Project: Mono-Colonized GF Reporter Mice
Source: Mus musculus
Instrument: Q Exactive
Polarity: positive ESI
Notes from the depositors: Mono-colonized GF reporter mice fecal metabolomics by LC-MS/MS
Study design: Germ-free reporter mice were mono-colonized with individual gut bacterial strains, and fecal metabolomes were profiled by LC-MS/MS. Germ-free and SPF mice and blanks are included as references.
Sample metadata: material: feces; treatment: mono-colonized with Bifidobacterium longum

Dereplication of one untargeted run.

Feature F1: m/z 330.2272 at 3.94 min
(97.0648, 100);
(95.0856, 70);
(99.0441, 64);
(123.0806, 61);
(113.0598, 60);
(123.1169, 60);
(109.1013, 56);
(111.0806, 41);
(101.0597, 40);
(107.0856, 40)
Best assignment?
Likely formula C17H28O5 ([M+NH4]+, ion C17H32NO5+).
Peak formulas, by exact mass: 123.1169: C9H15+ | 113.0598: C6H9O2+ | 111.0806: C7H11O+ | 109.1013: C8H13+ | 107.0856: C8H11+ | 101.0597: C5H9O2+ | 99.0441: C5H7O2+ | 97.0648: C6H9O+ | 95.0856: C7H11+

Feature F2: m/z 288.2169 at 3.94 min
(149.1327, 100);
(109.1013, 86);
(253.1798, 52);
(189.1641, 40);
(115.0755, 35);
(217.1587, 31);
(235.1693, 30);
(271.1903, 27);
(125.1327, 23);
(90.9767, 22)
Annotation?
Ion formula C15H30NO4+; adduct and structure open.
Peak formulas, by exact mass: 271.1903: C15H27O4+ loss of NH3 | 253.1798: C15H25O3+ loss of H2O + NH3 | 235.1693: C15H23O2+ loss of 2 H2O + NH3 | 217.1587: C15H21O+ loss of H9NO3 | 189.1641: C14H21+ loss of CH9NO4 | 149.1327: C11H17+ loss of C4H13NO4 | 125.1327: C9H17+ loss of C6H13NO4 | 115.0755: C6H11O2+ loss of C9H19NO2 | 109.1013: C8H13+ loss of C7H17NO4

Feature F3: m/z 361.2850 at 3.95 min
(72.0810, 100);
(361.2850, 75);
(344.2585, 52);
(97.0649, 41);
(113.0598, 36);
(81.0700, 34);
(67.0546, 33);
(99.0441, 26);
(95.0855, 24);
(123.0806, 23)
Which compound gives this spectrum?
Likely formula C22H36N2O2 ([M+H]+, ion C22H37N2O2+).
Peak formulas, by exact mass: 361.2850: precursor | 344.2585: C22H34NO2+ loss of NH3 | 113.0598: C6H9O2+ | 99.0441: C5H7O2+ | 97.0649: C6H9O+ | 95.0855: C7H11+ | 81.0700: C6H9+ | 72.0810: C4H10N+ | 67.0546: C5H7+

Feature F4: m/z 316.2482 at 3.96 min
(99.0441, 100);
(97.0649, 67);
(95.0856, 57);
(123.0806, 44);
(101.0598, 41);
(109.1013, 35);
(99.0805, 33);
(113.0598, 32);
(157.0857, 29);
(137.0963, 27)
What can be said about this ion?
Best ion formula, uncertain: C17H34NO4+.
Peak formulas, by exact mass: 157.0857: C8H13O3+ loss of C9H21NO | 137.0963: C9H13O+ loss of C8H21NO3 | 113.0598: C6H9O2+ | 109.1013: C8H13+ | 101.0598: C5H9O2+ | 99.0805: C6H11O+ | 99.0441: C5H7O2+ | 97.0649: C6H9O+ | 95.0856: C7H11+

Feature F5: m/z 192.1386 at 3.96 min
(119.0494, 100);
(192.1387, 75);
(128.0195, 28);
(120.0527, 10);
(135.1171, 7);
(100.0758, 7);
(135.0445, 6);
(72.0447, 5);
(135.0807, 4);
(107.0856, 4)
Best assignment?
Ion formula C12H18NO+; adduct and structure open. Likely class: Benzene and substituted derivatives.
Peak formulas, by exact mass: 192.1387: precursor | 135.1171: C10H15+ loss of C2H3NO | 119.0494: C8H7O+ loss of C4H11N | 100.0758: C5H10NO+ loss of C7H8 | 72.0447: C3H6NO+ loss of C9H12

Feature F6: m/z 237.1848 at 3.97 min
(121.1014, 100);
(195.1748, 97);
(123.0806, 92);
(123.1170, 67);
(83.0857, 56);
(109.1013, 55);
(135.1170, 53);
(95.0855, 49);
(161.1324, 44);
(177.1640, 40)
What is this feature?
Ion formula C15H25O2+; adduct and structure open.
Peak formulas, by exact mass: 195.1748: C13H23O+ loss of C2H2O | 177.1640: C13H21+ loss of C2H4O2 | 161.1324: C12H17+ loss of C3H8O2 | 135.1170: C10H15+ loss of C5H10O2 | 123.1170: C9H15+ loss of C6H10O2 | 121.1014: C9H13+ loss of C6H12O2 | 109.1013: C8H13+ loss of C7H12O2 | 95.0855: C7H11+ loss of C8H14O2 | 83.0857: C6H11+ loss of C9H14O2

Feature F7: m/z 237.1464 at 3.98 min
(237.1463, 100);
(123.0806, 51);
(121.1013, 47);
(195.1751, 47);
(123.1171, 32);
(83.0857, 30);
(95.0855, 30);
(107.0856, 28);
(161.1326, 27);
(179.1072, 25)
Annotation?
Likely formula C12H22O3 ([M+Na]+, ion C12H22NaO3+). Another ion of the same compound would help confirm this.
Peak formulas, by exact mass: 237.1463: precursor | 161.1326: C12H17+ loss of H5NaO3 | 123.1171: C9H15+ loss of C3H7NaO3 | 121.1013: C9H13+ loss of C3H9NaO3 | 107.0856: C8H11+ loss of C4H11NaO3 | 95.0855: C7H11+ loss of C5H11NaO3 | 83.0857: C6H11+ loss of C6H11NaO3

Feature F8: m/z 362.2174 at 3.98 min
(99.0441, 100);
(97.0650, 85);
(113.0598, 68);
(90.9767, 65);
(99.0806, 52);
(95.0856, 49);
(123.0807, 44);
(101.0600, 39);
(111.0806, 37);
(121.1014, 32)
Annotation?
Likely formula C17H28O7 ([M+NH4]+, ion C17H32NO7+).
Peak formulas, by exact mass: 121.1014: C9H13+ | 113.0598: C6H9O2+ | 111.0806: C7H11O+ | 101.0600: C5H9O2+ | 99.0806: C6H11O+ | 99.0441: C5H7O2+ | 97.0650: C6H9O+ | 95.0856: C7H11+

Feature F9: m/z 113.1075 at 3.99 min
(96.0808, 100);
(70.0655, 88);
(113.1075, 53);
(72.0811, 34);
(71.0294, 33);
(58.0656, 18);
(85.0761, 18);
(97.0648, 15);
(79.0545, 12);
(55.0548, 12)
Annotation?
Ion formula C6H13N2+; adduct and structure open.
Peak formulas, by exact mass: 113.1075: precursor | 96.0808: C6H10N+ loss of NH3 | 85.0761: C4H9N2+ loss of C2H4 | 72.0811: C4H10N+ loss of C2H3N | 70.0655: C4H8N+ loss of C2H5N | 58.0656: C3H8N+ loss of C3H5N | 55.0548: C4H7+ loss of C2H6N2

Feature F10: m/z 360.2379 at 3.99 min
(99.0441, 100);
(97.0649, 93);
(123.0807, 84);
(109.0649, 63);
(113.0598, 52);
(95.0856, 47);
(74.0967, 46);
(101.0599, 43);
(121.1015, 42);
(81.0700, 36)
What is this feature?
Ion formula C18H34NO6+; adduct and structure open.
Peak formulas, by exact mass: 121.1015: C9H13+ | 113.0598: C6H9O2+ | 109.0649: C7H9O+ | 101.0599: C5H9O2+ | 99.0441: C5H7O2+ | 97.0649: C6H9O+ | 95.0856: C7H11+ | 81.0700: C6H9+

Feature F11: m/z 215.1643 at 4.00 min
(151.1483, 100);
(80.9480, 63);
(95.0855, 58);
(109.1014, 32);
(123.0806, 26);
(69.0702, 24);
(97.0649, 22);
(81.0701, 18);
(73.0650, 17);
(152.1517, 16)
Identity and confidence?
Likely formula C12H22O3 ([M+H]+, ion C12H23O3+).
Peak formulas, by exact mass: 151.1483: C11H19+ loss of CH2O2 + H2O | 109.1014: C8H13+ loss of C4H10O3 | 97.0649: C6H9O+ loss of C6H14O2 | 95.0855: C7H11+ loss of C5H12O3 | 81.0701: C6H9+ loss of C6H14O3 | 73.0650: C4H9O+ loss of C8H14O2 | 69.0702: C5H9+ loss of C7H14O3

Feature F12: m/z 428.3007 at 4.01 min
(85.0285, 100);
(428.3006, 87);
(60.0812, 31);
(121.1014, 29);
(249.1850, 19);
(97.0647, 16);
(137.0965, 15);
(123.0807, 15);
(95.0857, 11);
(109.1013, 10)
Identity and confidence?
Fragments are those of a acylcarnitine. Mass fits CAR 16:2;O2, C23H41NO6, as [M+H]+.
Peak formulas, by exact mass: 428.3006: precursor | 249.1850: C16H25O2+ loss of C7H17NO4 | 137.0965: C9H13O+ | 121.1014: C9H13+ | 109.1013: C8H13+ | 97.0647: C6H9O+ | 95.0857: C7H11+ | 85.0285: C4H5O2+ | 60.0812: C3H10N+

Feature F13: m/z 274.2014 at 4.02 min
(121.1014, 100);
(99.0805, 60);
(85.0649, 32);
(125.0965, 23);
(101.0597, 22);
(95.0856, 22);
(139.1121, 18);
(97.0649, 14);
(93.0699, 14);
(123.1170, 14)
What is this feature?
Ion formula C14H28NO4+; adduct and structure open.
Peak formulas, by exact mass: 139.1121: C9H15O+ loss of C5H13NO3 | 125.0965: C8H13O+ loss of C6H15NO3 | 123.1170: C9H15+ loss of C5H13NO4 | 121.1014: C9H13+ loss of C5H15NO4 | 101.0597: C5H9O2+ loss of C9H19NO2 | 99.0805: C6H11O+ loss of C8H17NO3 | 97.0649: C6H9O+ loss of C8H19NO3 | 95.0856: C7H11+ loss of C7H17NO4 | 93.0699: C7H9+ loss of C7H19NO4 | 85.0649: C5H9O+ loss of C9H19NO3

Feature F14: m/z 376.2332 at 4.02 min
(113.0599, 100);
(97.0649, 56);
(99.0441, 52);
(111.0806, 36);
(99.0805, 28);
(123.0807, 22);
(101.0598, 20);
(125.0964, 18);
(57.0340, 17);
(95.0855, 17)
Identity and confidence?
Ion formula C18H34NO7+; adduct and structure open.
Peak formulas, by exact mass: 125.0964: C8H13O+ | 113.0599: C6H9O2+ | 111.0806: C7H11O+ | 101.0598: C5H9O2+ | 99.0805: C6H11O+ | 99.0441: C5H7O2+ | 97.0649: C6H9O+ | 95.0855: C7H11+ | 57.0340: C3H5O+

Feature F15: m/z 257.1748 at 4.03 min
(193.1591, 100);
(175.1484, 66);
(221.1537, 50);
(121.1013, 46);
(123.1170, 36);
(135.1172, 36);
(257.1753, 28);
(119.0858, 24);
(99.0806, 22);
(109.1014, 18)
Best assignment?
Likely formula C14H24O4 ([M+H]+, ion C14H25O4+).
Peak formulas, by exact mass: 257.1753: precursor | 221.1537: C14H21O2+ loss of 2 H2O | 193.1591: C13H21O+ loss of CH2O2 + H2O | 175.1484: C13H19+ loss of CH6O4 | 135.1172: C10H15+ loss of C4H10O4 | 123.1170: C9H15+ loss of C5H10O4 | 121.1013: C9H13+ loss of C5H12O4 | 119.0858: C9H11+ loss of C5H14O4 | 109.1014: C8H13+ loss of C6H12O4 | 99.0806: C6H11O+ loss of C8H14O3

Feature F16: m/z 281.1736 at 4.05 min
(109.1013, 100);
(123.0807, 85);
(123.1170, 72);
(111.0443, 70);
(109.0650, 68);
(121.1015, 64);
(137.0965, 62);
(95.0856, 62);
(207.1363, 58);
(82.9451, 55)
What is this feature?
Formula only (level 4): C16H24O4, [M+H]+.
Peak formulas, by exact mass: 137.0965: C9H13O+ loss of C7H12O3 | 123.1170: C9H15+ loss of C7H10O4 | 121.1015: C9H13+ loss of C7H12O4 | 111.0443: C6H7O2+ loss of C10H18O2 | 109.1013: C8H13+ loss of C8H12O4 | 109.0650: C7H9O+ loss of C9H16O3 | 95.0856: C7H11+ loss of C9H14O4

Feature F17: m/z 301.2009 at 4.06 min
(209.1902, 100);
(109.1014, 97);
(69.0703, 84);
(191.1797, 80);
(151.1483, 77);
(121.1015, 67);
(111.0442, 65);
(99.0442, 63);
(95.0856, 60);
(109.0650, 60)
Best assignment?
Likely formula C16H28O5 ([M+H]+, ion C16H29O5+).
Peak formulas, by exact mass: 209.1902: C14H25O+ loss of C2H4O4 | 191.1797: C14H23+ loss of C2H6O5 | 151.1483: C11H19+ loss of C5H10O5 | 121.1015: C9H13+ loss of C7H16O5 | 111.0442: C6H7O2+ loss of C10H22O3 | 109.1014: C8H13+ loss of C8H16O5 | 109.0650: C7H9O+ loss of C9H20O4 | 99.0442: C5H7O2+ | 95.0856: C7H11+ | 69.0703: C5H9+

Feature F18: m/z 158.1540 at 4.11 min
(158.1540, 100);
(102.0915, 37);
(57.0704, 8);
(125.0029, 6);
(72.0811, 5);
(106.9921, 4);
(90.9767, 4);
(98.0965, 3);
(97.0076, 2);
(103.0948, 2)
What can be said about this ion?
Ion formula C9H20NO+; adduct and structure open.
Peak formulas, by exact mass: 158.1540: precursor | 102.0915: C5H12NO+ loss of C4H8 | 98.0965: C6H12N+ loss of C3H8O | 72.0811: C4H10N+ loss of C5H10O | 57.0704: C4H9+ loss of C5H11NO

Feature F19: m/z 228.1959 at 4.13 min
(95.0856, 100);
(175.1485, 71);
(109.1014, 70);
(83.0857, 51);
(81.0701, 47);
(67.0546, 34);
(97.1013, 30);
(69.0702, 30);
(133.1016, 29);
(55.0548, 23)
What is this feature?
Ion formula C13H26NO2+; adduct and structure open. Likely class: Fatty Acyls.
Peak formulas, by exact mass: 175.1485: C13H19+ loss of 2 H2O + NH3 | 133.1016: C10H13+ loss of C3H13NO2 | 109.1014: C8H13+ loss of C5H13NO2 | 97.1013: C7H13+ loss of C6H13NO2 | 95.0856: C7H11+ loss of C6H15NO2 | 83.0857: C6H11+ loss of C7H15NO2 | 81.0701: C6H9+ loss of C7H17NO2 | 69.0702: C5H9+ loss of C8H17NO2 | 67.0546: C5H7+ loss of C8H19NO2 | 55.0548: C4H7+ loss of C9H19NO2

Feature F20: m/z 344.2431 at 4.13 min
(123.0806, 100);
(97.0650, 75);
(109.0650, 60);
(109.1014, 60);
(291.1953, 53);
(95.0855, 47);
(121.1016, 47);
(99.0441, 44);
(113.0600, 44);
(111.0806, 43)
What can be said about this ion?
Ion formula C18H34NO5+; adduct and structure open.
Peak formulas, by exact mass: 291.1953: C18H27O3+ loss of 2 H2O + NH3 | 121.1016: C9H13+ | 113.0600: C6H9O2+ | 111.0806: C7H11O+ | 109.1014: C8H13+ | 109.0650: C7H9O+ | 99.0441: C5H7O2+ | 97.0650: C6H9O+ | 95.0855: C7H11+
